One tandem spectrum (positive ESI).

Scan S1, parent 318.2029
	mz 299.102 intens 11
	mz 219.113 intens 100 = C12H15N2O2+
	mz 195.091 intens 7
	mz 187.107 intens 14 = C8H15N2O3+
	mz 173.128 intens 14 = C8H17N2O2+
	mz 160.116 intens 4
	mz 159.113 intens 52 = C7H15N2O2+
	mz 119.060 intens 12 = C7H7N2+
	mz 116.071 intens 6 = C5H10NO2+
	mz 114.091 intens 6 = C6H12NO+
	mz 101.060 intens 12 = C5H9O2+
	mz 87.055 intens 6 = C3H7N2O+
	mz 86.096 intens 15 = C5H12N+
	mz 84.081 intens 11 = C5H10N+
	mz 83.049 intens 4 = C5H7O+
	mz 72.081 intens 13 = C4H10N+
	mz 70.065 intens 9 = C4H8N+
	mz 55.055 intens 11 = C4H7+
Result: Likely formula C14H27N3O5 ([M+H]+, ion C14H28N3O5+). Eluted at 1.8 min.

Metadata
Source: Mus musculus
Instrument: Q Exactive
Preparation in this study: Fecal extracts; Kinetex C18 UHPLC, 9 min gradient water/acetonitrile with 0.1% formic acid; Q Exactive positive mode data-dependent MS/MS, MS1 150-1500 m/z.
Material: feces
Strain: C57BL/6N
Method: C18 UHPLC, Q Exactive, positive mode
Project: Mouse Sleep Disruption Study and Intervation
